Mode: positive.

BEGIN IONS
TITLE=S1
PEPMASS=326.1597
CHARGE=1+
74.097 310 C4H12N+
80.050 284 C5H6N+
85.065 101 C5H9O+
88.040 941 C3H6NO2+
95.086 295 C7H11+
102.055 230 C4H8NO2+
119.085 161 C9H11+
126.055 232 C6H8NO2+
145.101 106 C11H13+ (C5H11NO6 lost)
152.070 175 C8H10NO2+ (C8H14O4 lost)
157.101 113 C12H13+ (C4H11NO6 lost)
161.096 268 C11H13O+ (C5H11NO5 lost)
191.108 177 C12H15O2+ (C4H9NO4 lost)
192.102 126 C11H14NO2+ (C5H10O4 lost)
202.122 218 C13H16NO+ (C3H8O5 lost)
203.107 95 C13H15O2+ (C3H9NO4 lost)
219.752 112
220.097 114 C12H14NO3+ (C4H10O3 lost)
220.133 314 C13H18NO2+ (C3H6O4 lost)
234.113 117 C13H16NO3+ (C3H8O3 lost)
248.128 237 C14H18NO3+ (C2H6O3 lost)
262.108 118 C14H16NO4+ (C2H8O2 lost)
266.139 996 C14H20NO4+ (C2H4O2 lost)
280.119 97 C14H18NO5+ (C2H6O lost)
280.155 185 C15H22NO4+ (CH2O2 lost)
308.113 195
308.149 104 C16H22NO5+ (H2O lost)
326.160 999 precursor
END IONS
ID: Likely formula C16H23NO6 ([M+H]+, ion C16H24NO6+). Retention time: 2.4 min.

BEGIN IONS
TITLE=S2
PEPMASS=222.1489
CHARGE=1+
56.050 56 C3H6N+ (C10H14O2 lost)
68.050 190 C4H6N+ (C9H14O2 lost)
70.066 56 C4H8N+ (C9H12O2 lost)
79.055 54 C6H7+ (C7H13NO2 lost)
80.050 50 C5H6N+ (C8H14O2 lost)
82.066 39 C5H8N+ (C8H12O2 lost)
97.029 43 C5H5O2+ (C8H15N lost)
99.044 202 C5H7O2+ (C8H13N lost)
105.070 36 C8H9+ (C5H11NO2 lost)
106.066 136 C7H8N+ (C6H12O2 lost)
107.049 38 C7H7O+ (C6H13NO lost)
108.045 51 C6H6NO+ (C7H14O lost)
108.081 273 C7H10N+ (C6H10O2 lost)
110.097 44 C7H12N+ (C6H8O2 lost)
122.097 180 C8H12N+ (C5H8O2 lost)
124.113 49 C8H14N+ (C5H6O2 lost)
133.065 34 C9H9O+ (C4H11NO lost)
150.091 478 C9H12NO+ (C4H8O lost)
176.070 46
176.107 60 C11H14NO+ (C2H6O lost)
176.144 55 C12H18N+ (CH2O2 lost)
179.107 111 C11H15O2+ (C2H5N lost)
180.102 43 C10H14NO2+ (C3H6 lost)
190.086 40
194.154 101 C12H20NO+ (CO lost)
204.102 147
204.138 115
222.149 999 precursor
END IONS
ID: Composition C13H20NO2+; not identified further. Retention time: 2.2 min.

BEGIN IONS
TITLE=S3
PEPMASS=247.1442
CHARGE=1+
85.029 49 C4H5O2+ (C10H14N2 lost)
91.054 18 C7H7+ (C7H12N2O2 lost)
105.070 20 C8H9+ (C6H10N2O2 lost)
127.038 17
129.070 22 C10H9+ (C4H10N2O2 lost)
130.065 19 C9H8N+ (C5H11NO2 lost)
131.086 35 C10H11+ (C4H8N2O2 lost)
145.065 25 C10H9O+ (C4H10N2O lost)
145.101 35 C11H13+ (C3H6N2O2 lost)
147.080 22 C10H11O+ (C4H8N2O lost)
157.101 36 C12H13+ (C2H6N2O2 lost)
159.080 33 C11H11O+ (C3H8N2O lost)
159.116 24
173.059 23 C11H9O2+ (C3H10N2 lost)
173.095 58
176.071 17 C10H10NO2+ (C4H9N lost)
177.093 18
187.076 30 C12H11O2+ (C2H8N2 lost)
187.111 19
201.052 18
201.092 51 C13H13O2+ (CH6N2 lost)
201.140 96 C13H17N2+ (CH2O2 lost)
203.155 32 C13H19N2+ (CO2 lost)
219.078 19
229.052 21
229.096 27
229.134 251 C14H17N2O+ (H2O lost)
247.144 999 precursor
END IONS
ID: Composition C14H19N2O2+; not identified further. Retention time: 2.3 min.

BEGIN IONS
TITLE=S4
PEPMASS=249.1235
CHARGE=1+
93.070 34
105.070 47 C8H9+ (C5H8N2O3 lost)
131.085 36
144.081 64 C10H10N+ (C3H7NO3 lost)
147.081 42 C10H11O+ (C3H6N2O2 lost)
157.101 42 C12H13+ (CH4N2O3 lost)
158.096 124 C11H12N+ (C2H5NO3 lost)
159.080 31
161.059 43 C10H9O2+ (C3H8N2O lost)
161.097 48 C11H13O+ (C2H4N2O2 lost)
165.091 33
168.081 41 C12H10N+ (CH7NO3 lost)
172.076 98 C11H10NO+ (C2H7NO2 lost)
175.075 62 C11H11O2+ (C2H6N2O lost)
188.094 39
189.088 33
203.069 35
203.120 137
205.133 33
214.086 77 C13H12NO2+ (H2O + NH3 lost)
216.089 58
217.097 84 C12H13N2O2+ (CH4O lost)
218.921 67
231.039 62
231.074 42
231.113 999 C13H15N2O2+ (H2O lost)
232.097 136 C13H14NO3+ (NH3 lost)
249.123 750 precursor
END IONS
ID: Composition C13H17N2O3+; not identified further. Retention time: 2.0 min.

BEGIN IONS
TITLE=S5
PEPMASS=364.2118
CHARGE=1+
70.066 19 C4H8N+
74.097 49 C4H12N+
91.050 8
98.060 10 C5H8NO+
107.086 16 C8H11+
109.077 9
110.061 8 C6H8NO+
124.076 14 C7H10NO+
124.112 106 C8H14N+
136.076 10 C8H10NO+
194.119 16 C11H16NO2+ (C9H14O3 lost)
195.077 26
218.793 29
230.120 9
258.116 9
260.201 10 C17H26NO+ (C3H4O4 lost)
272.133 9
275.053 14
286.180 11 C18H24NO2+ (C2H6O3 lost)
300.197 9 C19H26NO2+ (CH2O2 + H2O lost)
303.325 10
314.177 31
318.137 14
318.209 14
332.186 165 C19H26NO4+ (CH4O lost)
346.138 26
346.205 18
364.214 999 precursor
END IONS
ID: Composition C20H30NO5+; not identified further. Retention time: 2.3 min.

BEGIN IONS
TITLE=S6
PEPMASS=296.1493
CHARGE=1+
74.097 262 C4H12N+
149.097 188 C10H13O+ (C5H9NO4 lost)
165.091 173 C10H13O2+ (C5H9NO3 lost)
176.107 108 C11H14NO+ (C4H8O4 lost)
190.087 101 C11H12NO2+ (C4H10O3 lost)
191.106 90
192.101 186
204.102 91 C12H14NO2+ (C3H8O3 lost)
208.133 150 C12H18NO2+ (C3H4O3 lost)
218.082 94 C12H12NO3+ (C3H10O2 lost)
218.117 89 C13H16NO2+ (C2H6O3 lost)
219.891 97
222.149 98 C13H20NO2+ (C2H2O3 lost)
232.098 116 C13H14NO3+ (C2H8O2 lost)
232.134 90 C14H18NO2+ (CH2O2 + H2O lost)
234.113 101 C13H16NO3+ (C2H6O2 lost)
236.163 91
246.113 102 C14H16NO3+ (CH6O2 lost)
250.109 116
250.144 347 C14H20NO3+ (CH2O2 lost)
251.147 260
260.055 104
264.088 96
264.123 117 C14H18NO4+ (CH4O lost)
278.103 216
278.139 224 C15H20NO4+ (H2O lost)
278.175 126
296.151 999 precursor
END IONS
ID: Composition C15H22NO5+; not identified further. Retention time: 2.5 min.

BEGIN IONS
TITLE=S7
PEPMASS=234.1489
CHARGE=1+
73.030 15 C3H5O2+ (C11H15N lost)
91.055 228 C7H7+ (C7H13NO2 lost)
95.050 11 C6H7O+ (C8H13NO lost)
112.086 13
129.055 17
134.827 13
142.086 27 C7H12NO2+ (C7H8 lost)
144.974 12
152.072 13 C8H10NO2+ (C6H10 lost)
160.075 20 C10H10NO+ (C4H10O lost)
174.092 30 C11H12NO+ (C3H8O lost)
174.128 17 C12H16N+ (C2H4O2 lost)
178.086 17 C10H12NO2+ (C4H8 lost)
185.046 14
188.003 101
188.108 37 C12H14NO+ (C2H6O lost)
190.087 14 C11H12NO2+ (C3H8 lost)
202.086 55
202.123 16 C13H16NO+ (CH4O lost)
206.080 20
206.118 27 C12H16NO2+ (C2H4 lost)
216.103 43
220.049 14
220.993 15
234.149 999 precursor
END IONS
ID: Composition C14H20NO2+; not identified further. Retention time: 2.2 min.

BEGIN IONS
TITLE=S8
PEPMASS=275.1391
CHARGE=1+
69.070 57 C5H9+
82.066 35 C5H8N+ (C10H11NO3 lost)
84.045 262 C4H6NO+ (C11H13NO2 lost)
86.097 784 C5H12N+ (C10H7NO3 lost)
100.113 190 C6H14N+ (C9H5NO3 lost)
102.055 79 C4H8NO2+ (C11H11NO lost)
116.071 32 C5H10NO2+ (C10H9NO lost)
131.086 42 C10H11+ (C5H8N2O3 lost)
132.102 211 C6H14NO2+ (C9H5NO lost)
140.072 37
144.065 133 C6H10NO3+ (C9H9N lost)
155.085 33 C12H11+ (C3H8N2O3 lost)
157.101 31
159.081 44 C11H11O+ (C4H8N2O2 lost)
160.087 55
162.076 60
173.096 50 C12H13O+ (C3H6N2O2 lost)
201.091 52 C13H13O2+ (C2H6N2O lost)
212.127 37
215.119 217 C13H15N2O+ (C2H4O2 lost)
229.088 81
229.135 47 C14H17N2O+ (CH2O2 lost)
243.083 50
243.112 366
257.059 31
257.095 41
257.128 407 C15H17N2O2+ (H2O lost)
275.139 999 precursor
END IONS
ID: Composition C15H19N2O3+; not identified further. Retention time: 1.9 min.

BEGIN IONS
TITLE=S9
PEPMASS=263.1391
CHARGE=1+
105.070 69 C8H9+ (C6H10N2O3 lost)
116.071 73 C5H10NO2+ (C9H9NO lost)
119.086 80 C9H11+ (C5H8N2O3 lost)
120.081 67 C8H10N+ (C6H9NO3 lost)
131.086 42 C10H11+ (C4H8N2O3 lost)
133.065 43 C9H9O+ (C5H10N2O2 lost)
143.085 74 C11H11+ (C3H8N2O3 lost)
145.101 61 C11H13+ (C3H6N2O3 lost)
147.081 97 C10H11O+ (C4H8N2O2 lost)
157.101 65 C12H13+ (C2H6N2O3 lost)
161.060 45 C10H9O2+ (C4H10N2O lost)
161.096 52 C11H13O+ (C3H6N2O2 lost)
171.080 42 C12H11O+ (C2H8N2O2 lost)
171.117 46 C13H15+ (CH4N2O3 lost)
173.096 88 C12H13O+ (C2H6N2O2 lost)
175.075 99 C11H11O2+ (C3H8N2O lost)
175.111 50 C12H15O+ (C2H4N2O2 lost)
189.088 83
199.112 44
203.070 59 C12H11O3+ (C2H8N2 lost)
203.117 120
217.082 90
218.889 68
231.113 485 C13H15N2O2+ (CH4O lost)
245.054 175
245.090 91
245.128 146
263.139 999 precursor
END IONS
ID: Composition C14H19N2O3+; not identified further. Retention time: 2.5 min.

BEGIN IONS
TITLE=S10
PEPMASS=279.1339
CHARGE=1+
124.076 33 C7H10NO+ (C7H9NO3 lost)
131.086 24 C10H11+ (C4H8N2O4 lost)
145.065 25 C10H9O+ (C4H10N2O3 lost)
145.101 30 C11H13+ (C3H6N2O4 lost)
149.023 24 C8H5O3+ (C6H14N2O lost)
159.080 27 C11H11O+ (C3H8N2O3 lost)
173.095 22
175.123 63 C11H15N2+ (C3H4O4 lost)
187.075 30 C12H11O2+ (C2H8N2O2 lost)
188.108 25 C12H14NO+ (C2H5NO3 lost)
201.103 25 C12H13N2O+ (C2H6O3 lost)
203.082 26 C11H11N2O2+ (C3H8O2 lost)
203.118 77 C12H15N2O+ (C2H4O3 lost)
218.118 29 C13H16NO2+ (CH3NO2 lost)
219.114 65 C12H15N2O2+ (C2H4O2 lost)
229.097 339 C13H13N2O2+ (CH6O2 lost)
233.093 28 C12H13N2O3+ (C2H6O lost)
233.130 28
234.113 31 C13H16NO3+ (CH3NO lost)
235.144 46 C13H19N2O2+ (CO2 lost)
243.114 22 C14H15N2O2+ (2 H2O lost)
247.108 197 C13H15N2O3+ (CH4O lost)
247.143 46
261.087 42
261.123 415 C14H17N2O3+ (H2O lost)
261.157 23
262.107 36
279.134 999 precursor
END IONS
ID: Composition C14H19N2O4+; not identified further. Retention time: 1.9 min.

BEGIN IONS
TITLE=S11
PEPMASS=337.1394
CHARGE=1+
159.080 34 C11H11O+ (C5H10N2O5 lost)
161.108 83 C10H13N2+ (C6H8O6 lost)
175.075 30 C11H11O2+ (C5H10N2O4 lost)
187.076 29 C12H11O2+ (C4H10N2O4 lost)
201.092 33 C13H13O2+ (C3H8N2O4 lost)
218.838 43
220.098 32 C12H14NO3+ (C4H7NO3 lost)
231.104 29
243.113 34 C14H15N2O2+ (C2H6O4 lost)
245.087 31
247.144 93 C14H19N2O2+ (C2H2O4 lost)
259.105 37 C11H17NO6+•
261.124 107 C14H17N2O3+ (C2H4O3 lost)
263.101 31
273.082 36
273.117 36
275.139 101
277.116 38
287.103 225 C15H15N2O4+ (CH6O2 lost)
287.139 40
291.131 60
301.116 53
305.114 314 C15H17N2O5+ (CH4O lost)
305.151 51
319.087 32
319.128 178
319.167 51
337.139 999 precursor
END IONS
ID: Composition C16H21N2O6+; not identified further. Retention time: 2.3 min.

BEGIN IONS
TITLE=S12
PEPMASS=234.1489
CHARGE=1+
60.082 12 C3H10N+ (C11H10O2 lost)
70.066 15 C4H8N+ (C10H12O2 lost)
72.045 16 C3H6NO+ (C11H14O lost)
73.029 21 C3H5O2+ (C11H15N lost)
74.061 14 C3H8NO+ (C11H12O lost)
83.050 17 C5H7O+ (C9H13NO lost)
110.060 52 C6H8NO+ (C8H12O lost)
111.045 14 C6H7O2+ (C8H13N lost)
114.055 17 C5H8NO2+ (C9H12 lost)
116.071 31 C5H10NO2+ (C9H10 lost)
128.071 36 C6H10NO2+ (C8H10 lost)
142.032 12
146.096 19 C10H12N+ (C4H8O2 lost)
147.105 22 C10H13N+•
152.071 25 C8H10NO2+ (C6H10 lost)
160.076 14 C10H10NO+ (C4H10O lost)
160.098 13
160.112 13 C11H14N+ (C3H6O2 lost)
174.091 16
174.127 13 C12H16N+ (C2H4O2 lost)
188.108 31 C12H14NO+ (C2H6O lost)
202.087 11
202.107 18
216.102 38
216.139 18 C14H18NO+ (H2O lost)
220.021 18
220.046 18
234.149 999 precursor
END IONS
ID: Composition C14H20NO2+; not identified further. Retention time: 1.9 min.

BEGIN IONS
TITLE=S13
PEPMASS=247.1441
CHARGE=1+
85.029 16
127.039 32
131.086 19
145.065 17
145.101 27 C11H13+ (C3H6N2O2 lost)
147.080 21 C10H11O+ (C4H8N2O lost)
157.101 17
159.080 29 C11H11O+ (C3H8N2O lost)
159.118 16
171.059 15
173.095 41
174.115 25
175.074 15
200.131 19
201.089 45
201.139 182 C13H17N2+ (CH2O2 lost)
203.155 38 C13H19N2+ (CO2 lost)
218.265 32
219.149 25
229.063 19
229.096 16
229.134 481 C14H17N2O+ (H2O lost)
230.118 15
247.144 999 precursor
END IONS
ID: Composition C14H19N2O2+; not identified further. Retention time: 2.3 min.

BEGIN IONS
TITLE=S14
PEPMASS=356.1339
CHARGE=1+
70.066 92 C4H8N+
74.097 999 C4H12N+
86.061 58 C4H8NO+
96.045 59 C5H6NO+
101.060 108 C5H9O2+
107.049 61 C7H7O+
126.055 59 C6H8NO2+
128.071 63 C6H10NO2+
135.080 74 C9H11O+
147.081 63 C10H11O+
151.075 67 C9H11O2+
159.080 63 C11H11O+ (C5H11NO7 lost)
187.076 59 C12H11O2+ (C4H11NO6 lost)
190.089 86
194.102 113 C7H16NO5+ (C9H6O3 lost)
202.091 62
220.098 75 C12H14NO3+ (C4H8O5 lost)
247.097 66 C14H15O4+ (C2H7NO4 lost)
248.092 70 C13H14NO4+ (C3H8O4 lost)
259.131 59
278.103 84 C14H16NO5+ (C2H6O3 lost)
292.117 102
296.111 82
303.088 79 C16H15O6+ (2 H2O + NH3 lost)
303.328 75
320.114 96 C16H18NO6+ (2 H2O lost)
338.124 92 C16H20NO7+ (H2O lost)
356.130 103
END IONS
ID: Likely formula C16H21NO8 ([M+H]+, ion C16H22NO8+). Retention time: 2.3 min.

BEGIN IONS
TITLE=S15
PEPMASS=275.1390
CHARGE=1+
69.034 41 C4H5O+
72.081 33 C4H10N+
82.066 69 C5H8N+ (C10H11NO3 lost)
83.050 29 C5H7O+ (C10H12N2O2 lost)
84.045 88 C4H6NO+ (C11H13NO2 lost)
84.081 33 C5H10N+ (C10H9NO3 lost)
86.097 167 C5H12N+ (C10H7NO3 lost)
93.071 34 C7H9+ (C8H10N2O3 lost)
98.061 44 C5H8NO+ (C10H11NO2 lost)
107.050 30 C7H7O+ (C8H12N2O2 lost)
111.081 31 C7H11O+ (C8H8N2O2 lost)
132.102 63 C6H14NO2+ (C9H5NO lost)
145.101 33 C11H13+ (C4H6N2O3 lost)
159.081 41 C11H11O+ (C4H8N2O2 lost)
169.101 36 C13H13+ (C2H6N2O3 lost)
173.096 41 C12H13O+ (C3H6N2O2 lost)
187.112 30 C13H15O+ (C2H4N2O2 lost)
201.091 38 C13H13O2+ (C2H6N2O lost)
201.124 33
215.083 42
215.119 270 C13H15N2O+ (C2H4O2 lost)
215.141 40
229.099 45 C13H13N2O2+ (C2H6O lost)
229.133 70
243.113 160 C14H15N2O2+ (CH4O lost)
257.094 45
257.128 178 C15H17N2O2+ (H2O lost)
275.139 999 precursor
END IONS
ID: Composition C15H19N2O3+; not identified further. Retention time: 2.0 min.

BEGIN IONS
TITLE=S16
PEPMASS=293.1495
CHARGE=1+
70.066 34 C4H8N+
74.097 107 C4H12N+
119.086 30 C9H11+ (C6H10N2O4 lost)
130.086 59 C6H12NO2+ (C9H9NO2 lost)
131.086 26 C10H11+ (C5H10N2O4 lost)
133.065 28 C9H9O+ (C6H12N2O3 lost)
136.075 33 C8H10NO+ (C7H11NO3 lost)
147.080 27 C10H11O+ (C5H10N2O3 lost)
150.091 26 C9H12NO+ (C6H9NO3 lost)
156.065 26 C7H10NO3+ (C8H11NO lost)
159.080 37 C11H11O+ (C4H10N2O3 lost)
161.095 30
162.091 26 C10H12NO+ (C5H9NO3 lost)
173.095 30
188.093 45 C8H14NO4+ (C7H7N lost)
201.053 26
206.117 75 C12H16NO2+ (C3H5NO2 lost)
215.118 28 C13H15N2O+ (C2H6O3 lost)
233.093 31 C12H13N2O3+ (C3H8O lost)
233.127 57
243.113 40 C14H15N2O2+ (CH6O2 lost)
247.108 56 C13H15N2O3+ (C2H6O lost)
247.143 50
249.160 30 C14H21N2O2+ (CO2 lost)
261.123 348 C14H17N2O3+ (CH4O lost)
275.104 92
275.139 229
293.150 999 precursor
END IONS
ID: Composition C15H21N2O4+; not identified further. Retention time: 2.1 min.

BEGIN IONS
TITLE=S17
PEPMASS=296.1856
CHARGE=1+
57.071 30 C4H9+
69.034 25 C4H5O+
74.097 236 C4H12N+
83.050 29 C5H7O+
84.081 36 C5H10N+
107.086 25 C8H11+ (C8H15NO4 lost)
110.060 31 C6H8NO+ (C10H18O3 lost)
114.056 42 C5H8NO2+ (C11H18O2 lost)
136.076 24 C8H10NO+ (C8H16O3 lost)
152.070 26 C8H10NO2+ (C8H16O2 lost)
161.096 22 C11H13O+ (C5H13NO3 lost)
178.086 22 C10H12NO2+ (C6H14O2 lost)
190.087 24
204.102 34
206.118 22 C12H16NO2+ (C4H10O2 lost)
218.081 34
222.149 79 C13H20NO2+ (C3H6O2 lost)
232.098 37
246.133 26
250.109 58
250.144 25 C14H20NO3+ (C2H6O lost)
260.094 24
260.127 25
278.069 34
278.103 105
278.140 38
278.175 54 C16H24NO3+ (H2O lost)
296.186 999 precursor
END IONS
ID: Composition C16H26NO4+; not identified further. Retention time: 2.0 min.

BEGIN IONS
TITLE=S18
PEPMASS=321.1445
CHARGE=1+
74.097 51 C4H12N+
131.086 31 C10H11+ (C6H10N2O5 lost)
136.075 31 C8H10NO+ (C8H11NO4 lost)
152.143 40 C10H18N+ (C6H3NO5 lost)
159.080 57 C11H11O+ (C5H10N2O4 lost)
161.060 30 C10H9O2+ (C6H12N2O3 lost)
161.095 34
173.096 31 C12H13O+ (C4H8N2O4 lost)
201.105 31
202.110 36
219.229 35
219.253 37
229.098 282 C13H13N2O2+ (C3H8O3 lost)
229.123 33 C15H17O2+ (CH4N2O3 lost)
230.106 72 C13H14N2O2+•
243.114 128 C14H15N2O2+ (C2H6O3 lost)
247.104 35
259.144 33 C15H19N2O2+ (CH2O3 lost)
261.123 82
262.215 30
271.108 79 C15H15N2O3+ (CH6O2 lost)
275.100 37
275.138 79
285.086 34
289.118 365 C15H17N2O4+ (CH4O lost)
303.097 79
303.134 682 C16H19N2O4+ (H2O lost)
321.145 999 precursor
END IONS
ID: Composition C16H21N2O5+; not identified further. Retention time: 1.9 min.

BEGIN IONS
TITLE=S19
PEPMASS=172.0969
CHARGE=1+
70.066 999 C4H8N+ (C4H6O3 lost)
89.940 48
96.045 36
107.951 36
112.076 962 C6H10NO+ (C2H4O2 lost)
125.961 30
126.092 51 C7H12NO+ (CH2O2 lost)
130.087 194 C6H12NO2+ (C2H2O lost)
130.966 51
140.071 115 C7H10NO2+ (CH4O lost)
148.977 159
172.097 83 precursor
END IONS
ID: Likely formula C8H13NO3 ([M+H]+, ion C8H14NO3+). Retention time: 2.3 min.

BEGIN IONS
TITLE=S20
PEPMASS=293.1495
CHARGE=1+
84.081 39 C5H10N+
110.060 36 C6H8NO+ (C9H13NO3 lost)
119.086 34 C9H11+ (C6H10N2O4 lost)
124.076 55 C7H10NO+ (C8H11NO3 lost)
130.086 71 C6H12NO2+ (C9H9NO2 lost)
136.076 52 C8H10NO+ (C7H11NO3 lost)
145.101 38 C11H13+ (C4H8N2O4 lost)
159.081 43 C11H11O+ (C4H10N2O3 lost)
167.082 34 C8H11N2O2+ (C7H10O2 lost)
173.096 39 C12H13O+ (C3H8N2O3 lost)
187.075 33 C12H11O2+ (C3H10N2O2 lost)
188.094 92 C11H12N2O+•
201.104 37 C12H13N2O+ (C3H8O3 lost)
201.125 33 C9H17N2O3+ (C6H4O lost)
215.117 46
216.103 34 C13H14NO2+ (C2H7NO2 lost)
229.094 46
230.118 33 C14H16NO2+ (CH5NO2 lost)
231.113 39 C13H15N2O2+ (C2H6O2 lost)
233.128 85 C13H17N2O2+ (C2H4O2 lost)
243.113 40 C14H15N2O2+ (CH6O2 lost)
247.144 51 C14H19N2O2+ (CH2O2 lost)
249.161 34 C14H21N2O2+ (CO2 lost)
261.123 485 C14H17N2O3+ (CH4O lost)
275.102 93
275.139 221 C15H19N2O3+ (H2O lost)
276.123 35 C15H18NO4+ (NH3 lost)
293.150 999 precursor
END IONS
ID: Composition C15H21N2O4+; not identified further. Retention time: 2.2 min.

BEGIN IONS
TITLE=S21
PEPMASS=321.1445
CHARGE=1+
69.034 33 C4H5O+
74.097 32 C4H12N+
95.050 29 C6H7O+
157.101 33 C12H13+ (C4H8N2O5 lost)
159.080 49 C11H11O+ (C5H10N2O4 lost)
161.097 30 C11H13O+ (C5H8N2O4 lost)
173.096 33 C12H13O+ (C4H8N2O4 lost)
175.074 27
187.076 40 C12H11O2+ (C4H10N2O3 lost)
187.112 28 C13H15O+ (C3H6N2O4 lost)
219.168 28
229.095 64 C10H15NO5+•
243.112 35
245.128 48 C14H17N2O2+ (C2H4O3 lost)
247.107 28
257.090 27
257.119 29
259.144 56 C15H19N2O2+ (CH2O3 lost)
261.122 55
271.108 47 C15H15N2O3+ (CH6O2 lost)
275.100 27
275.137 39
277.154 49
285.119 31
289.118 138 C15H17N2O4+ (CH4O lost)
303.096 75
303.134 339 C16H19N2O4+ (H2O lost)
321.145 999 precursor
END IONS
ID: Composition C16H21N2O5+; not identified further. Retention time: 2.2 min.

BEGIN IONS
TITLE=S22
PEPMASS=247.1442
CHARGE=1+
127.039 39
131.086 32
145.101 42 C11H13+ (C3H6N2O2 lost)
157.101 30
159.080 39
173.095 48
186.116 43
187.076 36
201.092 39
201.139 376 C13H17N2+ (CH2O2 lost)
219.149 46
229.134 999 C14H17N2O+ (H2O lost)
247.144 965 precursor
END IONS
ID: Composition C14H19N2O2+; not identified further. Retention time: 2.4 min.

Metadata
Source given for the study: environmental samples
Acquired on: Q Exactive HF
Preparation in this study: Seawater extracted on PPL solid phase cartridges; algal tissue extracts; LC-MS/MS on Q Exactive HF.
Setting: kelp forest site 1
Water position: Benthos
Extract: PPL solid phase extraction
Material: seawater dissolved organic matter
Title: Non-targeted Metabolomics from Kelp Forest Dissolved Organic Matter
